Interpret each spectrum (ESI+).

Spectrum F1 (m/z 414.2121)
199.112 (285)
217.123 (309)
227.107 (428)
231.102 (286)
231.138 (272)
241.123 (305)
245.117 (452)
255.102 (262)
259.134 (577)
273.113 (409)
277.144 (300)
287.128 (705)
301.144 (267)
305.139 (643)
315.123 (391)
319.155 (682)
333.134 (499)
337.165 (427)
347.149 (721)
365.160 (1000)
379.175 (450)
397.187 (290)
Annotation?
The ion is C20H32NO8+. RT = 504 s.
Fragment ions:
199.112 = C14H15O+
217.123 = C14H17O2+
227.107 = C15H15O2+
231.138 = C15H19O2+
277.144 = C16H21O4+
287.128 = C17H19O4+
301.144 = C18H21O4+
305.139 = C17H21O5+
315.123 = C18H19O5+
319.155 = C18H23O5+
333.134 = C18H21O6+
337.165 = C18H25O6+
347.149 = C19H23O6+
365.160 = C19H25O7+
379.175 = C20H27O7+
397.187 = C20H29O8+

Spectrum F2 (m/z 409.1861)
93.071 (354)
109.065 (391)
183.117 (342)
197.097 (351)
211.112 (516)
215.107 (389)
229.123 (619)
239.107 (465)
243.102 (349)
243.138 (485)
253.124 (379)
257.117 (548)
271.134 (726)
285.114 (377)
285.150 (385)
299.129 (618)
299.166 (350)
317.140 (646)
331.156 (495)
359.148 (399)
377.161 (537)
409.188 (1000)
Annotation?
Likely formula C21H28O8 ([M+H]+, ion C21H29O8+). RT = 504 s.
Fragment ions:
93.071 = C7H9+
109.065 = C7H9O+
183.117 = C14H15+
197.097 = C14H13O+
211.112 = C15H15O+
215.107 = C14H15O2+
229.123 = C15H17O2+
243.102 = C15H15O3+
243.138 = C16H19O2+
257.117 = C16H17O3+
271.134 = C17H19O3+
285.150 = C18H21O3+
299.129 = C18H19O4+
299.166 = C19H23O3+
317.140 = C18H21O5+
331.156 = C19H23O5+
359.148 = C20H23O6+
377.161 = C20H25O7+
409.188 = C21H29O8+ precursor

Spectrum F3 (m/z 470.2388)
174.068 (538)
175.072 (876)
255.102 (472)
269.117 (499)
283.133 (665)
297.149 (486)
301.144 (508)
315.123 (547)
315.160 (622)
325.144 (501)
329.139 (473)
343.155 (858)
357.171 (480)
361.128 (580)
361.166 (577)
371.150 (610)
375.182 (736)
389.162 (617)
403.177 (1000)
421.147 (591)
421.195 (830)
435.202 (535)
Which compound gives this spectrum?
The ion is C23H36NO9+. RT = 505 s.
Fragment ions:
174.068 = C11H10O2+•
255.102 = C16H15O3+
325.144 = C20H21O4+
343.155 = C20H23O5+
357.171 = C21H25O5+
361.166 = C20H25O6+
371.150 = C21H23O6+
375.182 = C21H27O6+
403.177 = C22H27O7+
435.202 = C23H31O8+

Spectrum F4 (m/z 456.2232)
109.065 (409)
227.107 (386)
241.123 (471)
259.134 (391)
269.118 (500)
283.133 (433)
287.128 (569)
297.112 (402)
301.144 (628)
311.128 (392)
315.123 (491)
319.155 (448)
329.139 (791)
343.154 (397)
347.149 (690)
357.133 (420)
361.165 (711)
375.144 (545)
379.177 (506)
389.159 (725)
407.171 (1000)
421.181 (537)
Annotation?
Likely formula C22H30O9 ([M+NH4]+, ion C22H34NO9+). RT = 507 s.
Fragment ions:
109.065 = C7H9O+
227.107 = C15H15O2+
241.123 = C16H17O2+
259.134 = C16H19O3+
311.128 = C19H19O4+
319.155 = C18H23O5+
329.139 = C19H21O5+
343.154 = C20H23O5+
347.149 = C19H23O6+
357.133 = C20H21O6+
361.165 = C20H25O6+
375.144 = C20H23O7+
379.177 = C20H27O7+
389.159 = C21H25O7+
407.171 = C21H27O8+

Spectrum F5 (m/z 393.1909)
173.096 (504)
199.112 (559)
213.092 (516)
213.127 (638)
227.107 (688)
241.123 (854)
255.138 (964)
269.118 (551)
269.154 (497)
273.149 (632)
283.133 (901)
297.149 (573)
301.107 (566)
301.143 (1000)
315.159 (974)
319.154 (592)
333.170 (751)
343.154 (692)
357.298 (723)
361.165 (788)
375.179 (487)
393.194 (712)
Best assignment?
The ion is C21H29O7+. RT = 508 s.
Fragment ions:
173.096 = C12H13O+
199.112 = C14H15O+
213.092 = C14H13O2+
213.127 = C15H17O+
227.107 = C15H15O2+
241.123 = C16H17O2+
255.138 = C17H19O2+
269.154 = C18H21O2+
273.149 = C17H21O3+
283.133 = C18H19O3+
297.149 = C19H21O3+
301.143 = C18H21O4+
315.159 = C19H23O4+
319.154 = C18H23O5+
333.170 = C19H25O5+
343.154 = C20H23O5+
361.165 = C20H25O6+
393.194 = C21H29O7+ precursor

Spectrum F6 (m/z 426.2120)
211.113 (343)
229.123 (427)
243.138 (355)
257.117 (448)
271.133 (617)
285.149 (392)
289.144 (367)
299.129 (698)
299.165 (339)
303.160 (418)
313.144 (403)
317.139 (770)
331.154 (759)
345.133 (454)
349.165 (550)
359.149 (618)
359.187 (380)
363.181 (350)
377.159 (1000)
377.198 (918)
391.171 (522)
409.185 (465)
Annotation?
The ion is C21H32NO8+. RT = 509 s.
Fragment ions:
211.113 = C15H15O+
229.123 = C15H17O2+
243.138 = C16H19O2+
285.149 = C18H21O3+
289.144 = C17H21O4+
299.129 = C18H19O4+
299.165 = C19H23O3+
303.160 = C18H23O4+
313.144 = C19H21O4+
317.139 = C18H21O5+
331.154 = C19H23O5+
345.133 = C19H21O6+
349.165 = C19H25O6+
359.149 = C20H23O6+
363.181 = C20H27O6+
377.159 = C20H25O7+
409.185 = C21H29O8+

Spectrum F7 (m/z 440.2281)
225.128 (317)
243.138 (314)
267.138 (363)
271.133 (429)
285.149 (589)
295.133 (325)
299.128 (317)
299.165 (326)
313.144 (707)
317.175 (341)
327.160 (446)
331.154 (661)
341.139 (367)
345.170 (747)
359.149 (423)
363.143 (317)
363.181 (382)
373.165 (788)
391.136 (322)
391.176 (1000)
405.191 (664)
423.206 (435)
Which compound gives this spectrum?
Likely formula C22H30O8 ([M+NH4]+, ion C22H34NO8+). RT = 509 s.
Fragment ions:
225.128 = C16H17O+
243.138 = C16H19O2+
295.133 = C19H19O3+
299.165 = C19H23O3+
313.144 = C19H21O4+
317.175 = C19H25O4+
327.160 = C20H23O4+
331.154 = C19H23O5+
341.139 = C20H21O5+
345.170 = C20H25O5+
359.149 = C20H23O6+
363.143 = C19H23O7+
363.181 = C20H27O6+
373.165 = C21H25O6+
391.176 = C21H27O7+
405.191 = C22H29O7+

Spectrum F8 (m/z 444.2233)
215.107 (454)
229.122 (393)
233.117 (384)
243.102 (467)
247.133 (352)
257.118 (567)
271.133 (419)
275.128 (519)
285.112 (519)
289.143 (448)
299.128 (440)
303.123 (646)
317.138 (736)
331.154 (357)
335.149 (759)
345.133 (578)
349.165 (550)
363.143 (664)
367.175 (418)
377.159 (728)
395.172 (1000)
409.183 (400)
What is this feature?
Likely formula C21H30O9 ([M+NH4]+, ion C21H34NO9+). RT = 510 s.
Fragment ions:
215.107 = C14H15O2+
229.122 = C15H17O2+
233.117 = C14H17O3+
243.102 = C15H15O3+
247.133 = C15H19O3+
299.128 = C18H19O4+
317.138 = C18H21O5+
331.154 = C19H23O5+
335.149 = C18H23O6+
345.133 = C19H21O6+
349.165 = C19H25O6+
363.143 = C19H23O7+
367.175 = C19H27O7+
377.159 = C20H25O7+
395.172 = C20H27O8+

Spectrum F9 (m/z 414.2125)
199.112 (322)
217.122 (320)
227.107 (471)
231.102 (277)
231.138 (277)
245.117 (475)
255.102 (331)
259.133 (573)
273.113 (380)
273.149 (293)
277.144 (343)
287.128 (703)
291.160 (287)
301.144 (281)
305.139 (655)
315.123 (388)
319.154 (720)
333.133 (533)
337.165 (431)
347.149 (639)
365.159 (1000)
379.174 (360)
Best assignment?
Likely formula C20H28O8 ([M+NH4]+, ion C20H32NO8+). RT = 510 s.
Fragment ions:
199.112 = C14H15O+
217.122 = C14H17O2+
227.107 = C15H15O2+
231.138 = C15H19O2+
273.149 = C17H21O3+
277.144 = C16H21O4+
287.128 = C17H19O4+
291.160 = C17H23O4+
301.144 = C18H21O4+
305.139 = C17H21O5+
315.123 = C18H19O5+
319.154 = C18H23O5+
333.133 = C18H21O6+
337.165 = C18H25O6+
347.149 = C19H23O6+
365.159 = C19H25O7+

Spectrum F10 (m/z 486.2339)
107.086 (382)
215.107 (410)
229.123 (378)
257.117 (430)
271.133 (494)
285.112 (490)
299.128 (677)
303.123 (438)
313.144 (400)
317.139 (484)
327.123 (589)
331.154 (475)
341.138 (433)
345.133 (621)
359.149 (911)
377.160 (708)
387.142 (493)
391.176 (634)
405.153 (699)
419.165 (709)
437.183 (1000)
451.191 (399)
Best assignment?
Likely formula C23H32O10 ([M+NH4]+, ion C23H36NO10+). RT = 511 s.
Fragment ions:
107.086 = C8H11+
215.107 = C14H15O2+
229.123 = C15H17O2+
257.117 = C16H17O3+
341.138 = C20H21O5+
359.149 = C20H23O6+
377.160 = C20H25O7+
391.176 = C21H27O7+
437.183 = C22H29O9+

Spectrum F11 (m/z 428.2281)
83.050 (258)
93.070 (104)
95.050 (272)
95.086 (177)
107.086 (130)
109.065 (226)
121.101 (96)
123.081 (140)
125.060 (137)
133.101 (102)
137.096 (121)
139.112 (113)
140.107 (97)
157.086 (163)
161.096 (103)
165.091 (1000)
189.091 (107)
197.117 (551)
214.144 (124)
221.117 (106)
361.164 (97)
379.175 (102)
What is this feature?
Likely formula C21H30O8 ([M+NH4]+, ion C21H34NO8+). RT = 512 s.
Fragment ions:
83.050 = C5H7O+
93.070 = C7H9+
95.050 = C6H7O+
95.086 = C7H11+
107.086 = C8H11+
109.065 = C7H9O+
121.101 = C9H13+
123.081 = C8H11O+
125.060 = C7H9O2+
133.101 = C10H13+
137.096 = C9H13O+
139.112 = C9H15O+
157.086 = C8H13O3+
161.096 = C11H13O+
165.091 = C10H13O2+
189.091 = C12H13O2+
197.117 = C11H17O3+
214.144 = C11H20NO3+
221.117 = C13H17O3+
379.175 = C20H27O7+

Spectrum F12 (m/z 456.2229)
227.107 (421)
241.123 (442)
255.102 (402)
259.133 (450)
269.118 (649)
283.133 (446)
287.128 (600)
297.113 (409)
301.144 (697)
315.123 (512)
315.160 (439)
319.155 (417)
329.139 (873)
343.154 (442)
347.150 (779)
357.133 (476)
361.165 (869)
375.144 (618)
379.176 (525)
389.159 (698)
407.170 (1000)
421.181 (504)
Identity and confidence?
Likely formula C22H30O9 ([M+NH4]+, ion C22H34NO9+). RT = 512 s.
Fragment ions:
227.107 = C15H15O2+
241.123 = C16H17O2+
259.133 = C16H19O3+
315.160 = C19H23O4+
319.155 = C18H23O5+
329.139 = C19H21O5+
343.154 = C20H23O5+
347.150 = C19H23O6+
357.133 = C20H21O6+
361.165 = C20H25O6+
375.144 = C20H23O7+
379.176 = C20H27O7+
389.159 = C21H25O7+
407.170 = C21H27O8+

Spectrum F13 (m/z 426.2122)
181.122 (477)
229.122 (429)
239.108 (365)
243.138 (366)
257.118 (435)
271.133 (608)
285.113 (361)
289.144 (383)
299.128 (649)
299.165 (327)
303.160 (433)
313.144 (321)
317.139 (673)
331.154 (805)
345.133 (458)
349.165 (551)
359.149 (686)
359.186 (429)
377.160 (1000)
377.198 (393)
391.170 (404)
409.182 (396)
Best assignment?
Likely formula C21H28O8 ([M+NH4]+, ion C21H32NO8+). RT = 516 s.
Fragment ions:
181.122 = C11H17O2+
229.122 = C15H17O2+
243.138 = C16H19O2+
289.144 = C17H21O4+
299.128 = C18H19O4+
299.165 = C19H23O3+
303.160 = C18H23O4+
313.144 = C19H21O4+
317.139 = C18H21O5+
331.154 = C19H23O5+
345.133 = C19H21O6+
349.165 = C19H25O6+
359.149 = C20H23O6+
377.160 = C20H25O7+

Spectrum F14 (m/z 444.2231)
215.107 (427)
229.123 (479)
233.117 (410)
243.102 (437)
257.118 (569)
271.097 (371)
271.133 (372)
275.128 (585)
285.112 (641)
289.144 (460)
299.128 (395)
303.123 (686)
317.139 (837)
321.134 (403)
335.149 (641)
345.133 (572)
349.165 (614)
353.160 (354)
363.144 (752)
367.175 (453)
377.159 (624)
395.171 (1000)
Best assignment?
Likely formula C21H30O9 ([M+NH4]+, ion C21H34NO9+). RT = 516 s.
Fragment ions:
215.107 = C14H15O2+
229.123 = C15H17O2+
233.117 = C14H17O3+
243.102 = C15H15O3+
299.128 = C18H19O4+
317.139 = C18H21O5+
335.149 = C18H23O6+
345.133 = C19H21O6+
349.165 = C19H25O6+
353.160 = C18H25O7+
363.144 = C19H23O7+
367.175 = C19H27O7+
377.159 = C20H25O7+
395.171 = C20H27O8+

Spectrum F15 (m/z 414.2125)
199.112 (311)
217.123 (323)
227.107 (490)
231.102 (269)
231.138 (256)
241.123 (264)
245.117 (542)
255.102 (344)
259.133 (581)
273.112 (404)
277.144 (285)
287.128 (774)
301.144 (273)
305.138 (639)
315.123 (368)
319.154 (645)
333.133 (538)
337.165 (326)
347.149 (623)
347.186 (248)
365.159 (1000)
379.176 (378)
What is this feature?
Likely formula C20H28O8 ([M+NH4]+, ion C20H32NO8+). RT = 517 s.
Fragment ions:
199.112 = C14H15O+
217.123 = C14H17O2+
227.107 = C15H15O2+
231.138 = C15H19O2+
277.144 = C16H21O4+
287.128 = C17H19O4+
301.144 = C18H21O4+
305.138 = C17H21O5+
315.123 = C18H19O5+
319.154 = C18H23O5+
333.133 = C18H21O6+
337.165 = C18H25O6+
347.149 = C19H23O6+
365.159 = C19H25O7+
379.176 = C20H27O7+

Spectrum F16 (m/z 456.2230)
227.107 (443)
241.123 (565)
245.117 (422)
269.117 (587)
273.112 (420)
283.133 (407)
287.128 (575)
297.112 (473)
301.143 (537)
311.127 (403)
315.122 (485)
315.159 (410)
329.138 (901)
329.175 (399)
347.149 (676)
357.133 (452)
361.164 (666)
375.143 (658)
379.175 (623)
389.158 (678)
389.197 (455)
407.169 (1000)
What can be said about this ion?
Likely formula C22H30O9 ([M+NH4]+, ion C22H34NO9+). RT = 518 s.
Fragment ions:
227.107 = C15H15O2+
241.123 = C16H17O2+
245.117 = C15H17O3+
311.127 = C19H19O4+
315.159 = C19H23O4+
329.138 = C19H21O5+
329.175 = C20H25O4+
347.149 = C19H23O6+
357.133 = C20H21O6+
361.164 = C20H25O6+
375.143 = C20H23O7+
379.175 = C20H27O7+
407.169 = C21H27O8+

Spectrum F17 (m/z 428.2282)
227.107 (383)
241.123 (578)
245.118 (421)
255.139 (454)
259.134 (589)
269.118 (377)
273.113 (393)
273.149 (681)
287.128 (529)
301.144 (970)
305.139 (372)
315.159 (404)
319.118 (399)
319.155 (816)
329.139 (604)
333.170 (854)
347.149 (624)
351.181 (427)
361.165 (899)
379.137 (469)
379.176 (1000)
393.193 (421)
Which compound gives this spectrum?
Likely formula C21H30O8 ([M+NH4]+, ion C21H34NO8+). RT = 518 s.
Fragment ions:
227.107 = C15H15O2+
301.144 = C18H21O4+
315.159 = C19H23O4+
319.155 = C18H23O5+
329.139 = C19H21O5+
333.170 = C19H25O5+
347.149 = C19H23O6+
351.181 = C19H27O6+
361.165 = C20H25O6+
379.176 = C20H27O7+

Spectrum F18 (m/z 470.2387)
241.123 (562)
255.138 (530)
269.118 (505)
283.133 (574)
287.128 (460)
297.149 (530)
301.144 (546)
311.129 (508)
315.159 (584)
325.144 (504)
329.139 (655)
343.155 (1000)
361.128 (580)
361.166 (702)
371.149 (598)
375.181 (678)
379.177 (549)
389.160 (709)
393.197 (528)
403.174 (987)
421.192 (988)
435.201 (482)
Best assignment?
Likely formula C23H32O9 ([M+NH4]+, ion C23H36NO9+). RT = 519 s.
Fragment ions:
241.123 = C16H17O2+
255.138 = C17H19O2+
325.144 = C20H21O4+
343.155 = C20H23O5+
361.166 = C20H25O6+
371.149 = C21H23O6+
375.181 = C21H27O6+
379.177 = C20H27O7+
389.160 = C21H25O7+
403.174 = C22H27O7+
435.201 = C23H31O8+

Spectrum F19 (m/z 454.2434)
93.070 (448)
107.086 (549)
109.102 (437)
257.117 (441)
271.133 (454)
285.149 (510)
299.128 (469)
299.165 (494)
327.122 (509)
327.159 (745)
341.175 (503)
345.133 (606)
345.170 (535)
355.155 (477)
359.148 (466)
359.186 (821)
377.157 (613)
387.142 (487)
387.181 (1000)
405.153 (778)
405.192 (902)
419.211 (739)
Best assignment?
Likely formula C23H32O8 ([M+NH4]+, ion C23H36NO8+). RT = 521 s.
Fragment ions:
93.070 = C7H9+
107.086 = C8H11+
109.102 = C8H13+
327.159 = C20H23O4+
341.175 = C21H25O4+
345.170 = C20H25O5+
355.155 = C21H23O5+
359.186 = C21H27O5+
387.181 = C22H27O6+
405.192 = C22H29O7+

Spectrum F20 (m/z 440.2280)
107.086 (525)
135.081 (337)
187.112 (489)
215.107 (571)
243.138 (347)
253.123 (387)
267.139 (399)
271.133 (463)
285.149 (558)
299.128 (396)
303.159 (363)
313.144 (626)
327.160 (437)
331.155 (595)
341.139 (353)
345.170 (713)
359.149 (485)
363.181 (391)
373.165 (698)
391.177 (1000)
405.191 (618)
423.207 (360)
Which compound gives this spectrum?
Likely formula C22H30O8 ([M+NH4]+, ion C22H34NO8+). RT = 522 s.
Fragment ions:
107.086 = C8H11+
135.081 = C9H11O+
187.112 = C13H15O+
215.107 = C14H15O2+
243.138 = C16H19O2+
303.159 = C18H23O4+
313.144 = C19H21O4+
327.160 = C20H23O4+
331.155 = C19H23O5+
341.139 = C20H21O5+
345.170 = C20H25O5+
359.149 = C20H23O6+
363.181 = C20H27O6+
373.165 = C21H25O6+
391.177 = C21H27O7+
405.191 = C22H29O7+

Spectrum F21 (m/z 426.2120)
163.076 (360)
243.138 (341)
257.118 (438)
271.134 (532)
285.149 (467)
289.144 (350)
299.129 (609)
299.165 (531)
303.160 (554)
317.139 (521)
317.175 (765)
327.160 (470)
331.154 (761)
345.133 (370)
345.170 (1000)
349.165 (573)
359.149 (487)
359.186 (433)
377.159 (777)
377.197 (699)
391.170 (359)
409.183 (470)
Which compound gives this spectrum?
Likely formula C21H28O8 ([M+NH4]+, ion C21H32NO8+). RT = 522 s.
Fragment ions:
163.076 = C10H11O2+
243.138 = C16H19O2+
285.149 = C18H21O3+
289.144 = C17H21O4+
299.129 = C18H19O4+
299.165 = C19H23O3+
303.160 = C18H23O4+
317.139 = C18H21O5+
317.175 = C19H25O4+
327.160 = C20H23O4+
331.154 = C19H23O5+
345.133 = C19H21O6+
345.170 = C20H25O5+
349.165 = C19H25O6+
359.149 = C20H23O6+
377.159 = C20H25O7+

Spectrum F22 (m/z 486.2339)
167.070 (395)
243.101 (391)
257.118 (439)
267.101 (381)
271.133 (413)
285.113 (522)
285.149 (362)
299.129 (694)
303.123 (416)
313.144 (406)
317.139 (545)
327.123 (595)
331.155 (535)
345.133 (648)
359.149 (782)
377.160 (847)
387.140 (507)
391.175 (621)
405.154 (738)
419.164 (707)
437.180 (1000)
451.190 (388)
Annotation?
Likely formula C23H32O10 ([M+NH4]+, ion C23H36NO10+). RT = 524 s.
Fragment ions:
167.070 = C9H11O3+
243.101 = C15H15O3+
257.118 = C16H17O3+
267.101 = C17H15O3+
359.149 = C20H23O6+
377.160 = C20H25O7+
391.175 = C21H27O7+
405.154 = C21H25O8+
437.180 = C22H29O9+

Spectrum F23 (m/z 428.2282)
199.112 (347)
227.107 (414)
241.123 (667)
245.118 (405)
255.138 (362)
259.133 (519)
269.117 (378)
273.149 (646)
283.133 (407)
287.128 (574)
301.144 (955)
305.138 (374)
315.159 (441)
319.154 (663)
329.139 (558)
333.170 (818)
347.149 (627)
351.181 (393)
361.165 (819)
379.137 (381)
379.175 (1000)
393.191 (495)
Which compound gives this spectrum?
Likely formula C21H30O8 ([M+NH4]+, ion C21H34NO8+). RT = 524 s.
Fragment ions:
199.112 = C14H15O+
227.107 = C15H15O2+
283.133 = C18H19O3+
301.144 = C18H21O4+
315.159 = C19H23O4+
319.154 = C18H23O5+
329.139 = C19H21O5+
333.170 = C19H25O5+
347.149 = C19H23O6+
351.181 = C19H27O6+
361.165 = C20H25O6+
379.175 = C20H27O7+
393.191 = C21H29O7+

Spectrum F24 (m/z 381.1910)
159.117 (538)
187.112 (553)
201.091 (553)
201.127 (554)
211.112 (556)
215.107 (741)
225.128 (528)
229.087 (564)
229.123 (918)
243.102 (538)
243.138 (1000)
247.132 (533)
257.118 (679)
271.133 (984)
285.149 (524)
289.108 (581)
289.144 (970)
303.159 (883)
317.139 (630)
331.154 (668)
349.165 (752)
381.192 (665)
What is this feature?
Likely formula C20H28O7 ([M+H]+, ion C20H29O7+). RT = 526 s.
Fragment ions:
159.117 = C12H15+
187.112 = C13H15O+
201.091 = C13H13O2+
201.127 = C14H17O+
215.107 = C14H15O2+
229.123 = C15H17O2+
243.138 = C16H19O2+
247.132 = C15H19O3+
271.133 = C17H19O3+
285.149 = C18H21O3+
289.144 = C17H21O4+
303.159 = C18H23O4+
317.139 = C18H21O5+
331.154 = C19H23O5+
349.165 = C19H25O6+
381.192 = C20H29O7+ precursor

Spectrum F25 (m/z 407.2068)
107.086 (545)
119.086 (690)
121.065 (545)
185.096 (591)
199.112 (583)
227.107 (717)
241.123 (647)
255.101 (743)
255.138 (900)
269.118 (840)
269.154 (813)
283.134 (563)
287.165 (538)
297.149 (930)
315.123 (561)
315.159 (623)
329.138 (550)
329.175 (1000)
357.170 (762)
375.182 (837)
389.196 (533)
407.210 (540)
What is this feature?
Likely formula C22H30O7 ([M+H]+, ion C22H31O7+). RT = 527 s.
Fragment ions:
107.086 = C8H11+
119.086 = C9H11+
121.065 = C8H9O+
185.096 = C13H13O+
199.112 = C14H15O+
227.107 = C15H15O2+
241.123 = C16H17O2+
255.138 = C17H19O2+
269.154 = C18H21O2+
287.165 = C18H23O3+
297.149 = C19H21O3+
315.159 = C19H23O4+
329.138 = C19H21O5+
329.175 = C20H25O4+
357.170 = C21H25O5+
375.182 = C21H27O6+
389.196 = C22H29O6+
407.210 = C22H31O7+ precursor

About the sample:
Source given for the study: environmental samples
Instrument: Q Exactive
Run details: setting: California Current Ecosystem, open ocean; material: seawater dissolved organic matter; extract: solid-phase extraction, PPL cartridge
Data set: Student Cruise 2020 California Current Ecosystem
